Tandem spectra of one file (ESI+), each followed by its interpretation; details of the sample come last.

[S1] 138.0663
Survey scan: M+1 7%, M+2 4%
110.052	25
96.860	26
67.042	23
56.013	100	C2H2NO+
Ion formula C6H8N3O+; adduct and structure open. Estimated probability 0.95. It comes off at 3.9 min. Energy setting: 35.
Structure candidates for C6H7N3O [M+H]+, most likely first: N-methyl-2-(5-methylideneoxadiazol-4-ylidene)ethanimine, C=c1onnc1=CC=NC, p=26% | O=C1NCCc2cncn21, p=7% | N-(methylideneamino)oxy-3H-pyridin-2-imine, C=NON=C1CC=CC=N1, p=5% | none of these, p=62%

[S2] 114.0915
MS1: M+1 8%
114.092	100	C6H12NO+ precursor
97.065	2	C6H9O+
96.081	8	C6H10N+
95.050	1
86.097	1	C5H12N+
79.055	13	C6H7+
77.039	1
72.910	1
72.081	1	C4H10N+
71.086	1	C5H11+
70.065	1	C4H8N+
70.006	1
69.070	13	C5H9+
68.050	1	C4H6N+
67.055	3	C5H7+
55.055	5	C4H7+
55.018	2	C3H3O+
53.993	1
Ion formula C6H12NO+; adduct and structure open. Estimated probability 1.00. It comes off at 3.9 min. Energy setting: 35.

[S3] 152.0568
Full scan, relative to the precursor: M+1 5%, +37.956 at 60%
152.057	100	C5H6N5O+ precursor
136.015	1
135.031	20	C5H3N4O+
134.047	2	C5H4N5+
128.046	10
110.035	27	C4H4N3O+
109.051	3	C4H5N4+
107.036	2
93.009	1
82.040	3
80.025	1
55.029	4
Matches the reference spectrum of guanine. Formula C5H5N5O, ion [M+H]+, structure Nc1nc2nc[nH]c2c(=O)[nH]1. Belongs to Imidazopyrimidines. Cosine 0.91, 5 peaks. It comes off at 3.8 min. Energy setting: 35.

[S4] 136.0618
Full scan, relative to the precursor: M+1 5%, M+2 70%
136.062	100	C5H6N5+ precursor
119.036	20	C5H3N4+
100.908	4
91.081	4
85.893	3
68.949	3
67.029	4	C3H3N2+
65.008	3
60.085	4
Ion formula C5H6N5+; adduct and structure open. Likely class: Imidazopyrimidines. Estimated probability 0.99. It comes off at 3.7 min. Energy setting: 35.

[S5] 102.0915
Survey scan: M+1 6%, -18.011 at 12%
102.092	6	C5H12NO+ precursor
84.987	2
74.097	3
61.052	2
61.029	3
60.045	100	C2H6NO+
58.065	3
Ion formula C5H12NO+; adduct and structure open. May be an in-source fragment. Estimated probability 1.00. It comes off at 3.9 min. Energy setting: 35.

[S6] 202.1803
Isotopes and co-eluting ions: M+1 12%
202.181	100	C11H24NO2+ precursor
146.118	2	C7H16NO2+
123.117	3	C9H15+
102.092	93	C5H12NO+
85.065	12	C5H9O+
84.081	12	C5H10N+ tetrahydropyridinium (piperidine type)
81.070	5	C6H9+
67.054	3	C5H7+
62.060	36	C2H8NO+
58.065	3	C3H8N+
57.070	5	C4H9+
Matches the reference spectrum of 4-Hydroxy-1-(2-hydroxyethyl)-2,2,6,6-tetramethylpiperidine. Formula C11H23NO2, ion [M+H]+, structure CC1(C)CC(O)CC(C)(C)N1CCO. It comes off at 3.7 min. Energy setting: 35.

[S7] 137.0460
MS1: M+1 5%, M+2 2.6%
137.046	100	C5H5N4O+ precursor
127.084	3
119.036	10	C5H3N4+
112.025	3
110.035	19	C4H4N3O+
94.040	10	C4H4N3+
82.040	5	C3H4N3+
81.070	6
55.029	3	C2H3N2+
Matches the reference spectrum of Hypoxanthine. Formula C5H4N4O, ion [M+H]+, structure O=c1[nH]cnc2[nH]cnc12. Compound class: Imidazopyrimidines. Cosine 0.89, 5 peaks. It comes off at 3.8 min. Energy setting: 35.

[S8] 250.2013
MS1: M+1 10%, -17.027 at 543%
157.123	12	C9H17O2+
115.076	9	C6H11O2+
99.081	10	C6H11O+
81.070	6	C6H9+
59.050	33	C3H7O+
57.034	100	C3H5O+
52.968	5
Best ion formula, uncertain: C12H28NO4+. Estimated probability 0.67. It comes off at 3.8 min. Energy setting: 35.

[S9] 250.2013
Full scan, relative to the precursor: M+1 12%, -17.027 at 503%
233.176	5	C12H25O4+
189.930	5
157.123	10	C9H17O2+
139.873	4
117.091	6	C6H13O2+
115.076	8	C6H11O2+
105.071	4
99.081	7	C6H11O+
85.889	5
81.070	5	C6H9+
78.915	5
59.049	35	C3H7O+
57.034	100	C3H5O+
Ion C12H28NO4+, likely [M+NH4]+ of C12H24O4; structure open. Likely class: Organooxygen compounds. Estimated probability 0.80. It comes off at 3.7 min. Energy setting: 35.
Structure candidates for C12H24O4 [M+NH4]+, most likely first: C=CCOCC(C)OCC(C)OCC(C)O, p=25% | 2-[2-(2-prop-2-enoxypropoxy)propoxy]propan-1-ol, C=CCOC(C)COC(C)COC(C)CO, p=10% | none of these, p=65%

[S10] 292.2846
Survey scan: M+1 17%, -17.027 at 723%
232.233	3
222.822	3
206.817	3
160.032	7
159.028	7
141.164	4	C10H21+
135.102	9	C6H15O3+
117.092	16	C6H13O2+
85.102	44	C6H13+
71.086	52	C5H11+
69.070	3
68.077	3
59.050	100	C3H7O+
57.070	46	C4H9+
Ion C16H38NO3+, likely [M+NH4]+ of C16H34O3; structure open. Estimated probability 0.95. It comes off at 3.7 min. Energy setting: 35.

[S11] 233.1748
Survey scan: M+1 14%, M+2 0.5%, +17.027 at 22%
188.093	5
115.075	7	C6H11O2+
69.053	5
59.049	31	C3H7O+
57.034	100	C3H5O+
Ion C12H25O4+, likely [M+H]+ of C12H24O4; structure open. Estimated probability 0.92. It comes off at 3.9 min. Energy setting: 35.

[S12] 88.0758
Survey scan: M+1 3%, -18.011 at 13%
88.076	45	C4H10NO+ precursor
88.074	6
76.091	5
70.066	12	C4H8N+
65.042	6
60.045	100	C2H6NO+
Ion C4H10NO+, likely [M+H]+ of C4H9NO; structure open. Estimated probability 0.97. It comes off at 3.7 min. Energy setting: 35.
Structure candidates for C4H9NO [M+H]+, most likely first: N-ethylacetamide, CCNC(C)=O, p=12% | none of these, p=88%

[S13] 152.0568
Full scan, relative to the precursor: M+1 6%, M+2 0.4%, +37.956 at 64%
152.057	100	C5H6N5O+ precursor
140.101	1
136.015	1
135.031	11	C5H3N4O+
134.047	2	C5H4N5+
128.046	13
123.981	1
110.035	21	C4H4N3O+
109.051	3	C4H5N4+
107.036	2
93.009	1
82.040	3
80.025	2
55.029	2
[M+H]+ of guanine (C5H5N5O); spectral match. Nc1nc2nc[nH]c2c(=O)[nH]1. Compound class: Imidazopyrimidines. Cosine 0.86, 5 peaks. It comes off at 3.9 min. Energy setting: 35.

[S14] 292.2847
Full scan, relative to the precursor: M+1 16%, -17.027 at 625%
290.278	3
264.110	3
256.921	3
240.804	3
142.934	3
135.102	9	C6H15O3+
117.091	14	C6H13O2+
85.102	38	C6H13+
71.086	41	C5H11+
61.945	3
59.049	100	C3H7O+
57.070	52	C4H9+
Ion C16H38NO3+, likely [M+NH4]+ of C16H34O3; structure open. Estimated probability 0.95. It comes off at 3.9 min. Energy setting: 35.

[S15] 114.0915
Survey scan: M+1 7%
114.092	100	C6H12NO+ precursor
105.045	1
97.065	2	C6H9O+
96.081	8	C6H10N+
95.049	1
86.097	1	C5H12N+
79.055	11	C6H7+
72.081	1	C4H10N+
71.086	1	C5H11+
69.070	11	C5H9+
68.050	2	C4H6N+
67.054	2	C5H7+
55.054	1	C4H7+
55.018	1	C3H3O+
Ion formula C6H12NO+; adduct and structure open. Estimated probability 1.00. It comes off at 3.8 min. Energy setting: 35.

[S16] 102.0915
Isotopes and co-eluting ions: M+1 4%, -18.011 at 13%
102.092	5	C5H12NO+ precursor
61.029	8
60.045	100	C2H6NO+
58.065	3
Ion formula C5H12NO+; adduct and structure open. May be an in-source fragment. Estimated probability 1.00. It comes off at 3.8 min. Energy setting: 35.

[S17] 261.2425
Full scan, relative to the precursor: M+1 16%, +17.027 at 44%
251.837	5
213.089	5
205.135	4
182.127	6
138.072	5
119.868	4
112.896	95
105.034	6
103.076	36	C5H11O2+
85.101	20	C6H13+
80.051	4
76.039	4
75.061	5
71.086	29	C5H11+
67.082	4
67.013	4
59.049	100	C3H7O+
57.070	44	C4H9+
Ion C15H33O3+, likely [M+H]+ of C15H32O3; structure open. Likely class: Organooxygen compounds. Estimated probability 0.95. It comes off at 3.7 min. Energy setting: 35.
Structure candidates for C15H32O3 [M+H]+, most likely first: 1-[2-(2-methoxyethoxy)ethoxy]decane, CCCCCCCCCCOCCOCCOC, p=45% | none of these, p=55%

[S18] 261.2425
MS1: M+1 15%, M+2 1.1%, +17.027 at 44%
254.731	5
248.266	5
158.906	5
112.896	84
103.076	41	C5H11O2+
85.101	19	C6H13+
71.105	5
71.086	26	C5H11+
59.050	100	C3H7O+
57.070	44	C4H9+
Ion C15H33O3+, likely [M+H]+ of C15H32O3; structure open. Likely class: Organooxygen compounds. Estimated probability 0.96. It comes off at 3.8 min. Energy setting: 35.
Structure candidates for C15H32O3 [M+H]+, most likely first: 1-[2-(2-methoxyethoxy)ethoxy]decane, CCCCCCCCCCOCCOCCOC, p=45% | none of these, p=55%

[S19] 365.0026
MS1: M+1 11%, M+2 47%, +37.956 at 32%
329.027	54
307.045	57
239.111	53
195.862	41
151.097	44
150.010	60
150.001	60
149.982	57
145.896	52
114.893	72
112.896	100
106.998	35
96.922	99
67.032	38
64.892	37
Not annotated. It comes off at 3.8 min. Energy setting: 35.

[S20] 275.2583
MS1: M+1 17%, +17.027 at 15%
117.091	7	C6H13O2+
99.117	2
85.102	29	C6H13+
71.086	42	C5H11+
69.070	3
59.050	100	C3H7O+
57.070	52	C4H9+
Ion C16H35O3+, likely [M+H]+ of C16H34O3; structure open. Estimated probability 0.99. It comes off at 3.9 min. Energy setting: 35.
Structure candidates for C16H34O3 [M+H]+, most likely first: 1-(1-decoxypropan-2-yloxy)propan-2-ol, CCCCCCCCCCOCC(C)OCC(C)O, p=11% | CC(C)CCCC(C)CCOCC(C)OCC(C)O (in silico), p=8% | none of these, p=81%

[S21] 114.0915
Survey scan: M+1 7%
114.092	100	C6H12NO+ precursor
97.065	3	C6H9O+
96.081	8	C6H10N+
95.049	1
86.097	2	C5H12N+
79.055	15	C6H7+
77.039	1
72.081	1	C4H10N+
71.086	1	C5H11+
70.015	1
69.070	12	C5H9+
68.050	2	C4H6N+
67.054	2	C5H7+
62.999	1
55.055	6	C4H7+
55.018	2	C3H3O+
Ion formula C6H12NO+; adduct and structure open. Estimated probability 1.00. It comes off at 3.9 min. Energy setting: 35.

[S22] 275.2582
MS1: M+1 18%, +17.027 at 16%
117.092	4
85.102	35	C6H13+
71.086	43	C5H11+
69.070	4
59.050	100	C3H7O+
57.070	49	C4H9+
55.054	2
Ion C16H35O3+, likely [M+H]+ of C16H34O3; structure open. Estimated probability 0.99. It comes off at 3.8 min. Energy setting: 35.
Structure candidates for C16H34O3 [M+H]+, most likely first: 1-(1-decoxypropan-2-yloxy)propan-2-ol, CCCCCCCCCCOCC(C)OCC(C)O, p=11% | CC(C)CCCC(C)CCOCC(C)OCC(C)O (in silico), p=8% | none of these, p=81%

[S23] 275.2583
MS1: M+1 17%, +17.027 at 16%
117.091	7	C6H13O2+
85.102	37	C6H13+
71.086	41	C5H11+
69.070	4	C5H9+
59.050	100	C3H7O+
58.047	2
57.070	53	C4H9+
57.034	3
55.054	3
Ion C16H35O3+, likely [M+H]+ of C16H34O3; structure open. Estimated probability 0.99. It comes off at 3.9 min. Energy setting: 35.
Structure candidates for C16H34O3 [M+H]+, most likely first: 1-(1-decoxypropan-2-yloxy)propan-2-ol, CCCCCCCCCCOCC(C)OCC(C)O, p=11% | CC(C)CCCC(C)CCOCC(C)OCC(C)O (in silico), p=8% | none of these, p=81%

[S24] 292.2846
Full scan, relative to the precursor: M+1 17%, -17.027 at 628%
159.028	3
135.102	8	C6H15O3+
117.092	13	C6H13O2+
113.898	3
112.896	3
99.117	3
85.102	38	C6H13+
71.086	46	C5H11+
71.062	3
59.050	100	C3H7O+
57.070	42	C4H9+
Ion C16H38NO3+, likely [M+NH4]+ of C16H34O3; structure open. Estimated probability 0.95. It comes off at 3.8 min. Energy setting: 35.

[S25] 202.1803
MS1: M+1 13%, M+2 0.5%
202.181	100	C11H24NO2+ precursor
123.117	5	C9H15+
102.092	97	C5H12NO+
85.065	14	C5H9O+
84.081	16	C5H10N+ tetrahydropyridinium (piperidine type)
81.070	6	C6H9+
67.054	3	C5H7+
62.060	36	C2H8NO+
59.050	2	C3H7O+
58.065	4	C3H8N+
57.070	5	C4H9+
[M+H]+, C11H23NO2, CC1(C)CC(O)CC(C)(C)N1CCO, 4-Hydroxy-1-(2-hydroxyethyl)-2,2,6,6-tetramethylpiperidine [level 2]. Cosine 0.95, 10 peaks. It comes off at 3.8 min. Energy setting: 35.

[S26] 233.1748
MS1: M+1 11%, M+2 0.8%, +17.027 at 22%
172.010	5
157.123	5	C9H17O2+
149.944	5
74.060	7
59.050	31	C3H7O+
57.034	100	C3H5O+
Ion formula C12H25O4+; adduct and structure open. Estimated probability 0.98. It comes off at 3.8 min. Energy setting: 35.
Structure candidates, most likely first: C=CCOCC(C)OCC(C)OCC(C)O as [M+H]+, p=5% | Tetrapropylene glycol, CC(O)COC(C)COC(C)COC(C)CO as [M+H-H2O]+, p=5% | none of these, p=90%

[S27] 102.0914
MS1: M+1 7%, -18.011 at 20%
102.092	6	C5H12NO+ precursor
74.060	3
61.029	5
60.045	100	C2H6NO+
58.065	5	C3H8N+
Ion formula C5H12NO+; adduct and structure open. May be an in-source fragment. Estimated probability 1.00. It comes off at 3.8 min. Energy setting: 35.

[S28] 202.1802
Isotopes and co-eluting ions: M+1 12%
202.181	96	C11H24NO2+ precursor
102.092	100	C5H12NO+
99.110	3
85.065	13	C5H9O+
84.081	12	C5H10N+ tetrahydropyridinium (piperidine type)
81.070	6	C6H9+
71.099	2
62.060	34	C2H8NO+
60.030	3
58.065	3	C3H8N+
57.070	5	C4H9+
[M+H]+, C11H23NO2, CC1(C)CC(O)CC(C)(C)N1CCO, 4-Hydroxy-1-(2-hydroxyethyl)-2,2,6,6-tetramethylpiperidine [level 2]. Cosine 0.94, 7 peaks. It comes off at 3.9 min. Energy setting: 35.

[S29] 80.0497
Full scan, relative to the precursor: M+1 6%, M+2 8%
80.050	100	C5H6N+ precursor
54.940	1
53.039	8	C4H5+
51.023	1	C4H3+
Ion formula C5H6N+; adduct and structure open. May be an in-source fragment. Estimated probability 1.00. It comes off at 3.8 min. Energy setting: 35.

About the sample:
Organism or sample type: Vibrio cholerae
Mass spectrometer: Thermo Fusion Orbitrap
Strain: N16961 background
Genotype: wild type
Material: bacterial cells
Method: hilic pos
Run details: sample source: Bacterial origin
Dataset: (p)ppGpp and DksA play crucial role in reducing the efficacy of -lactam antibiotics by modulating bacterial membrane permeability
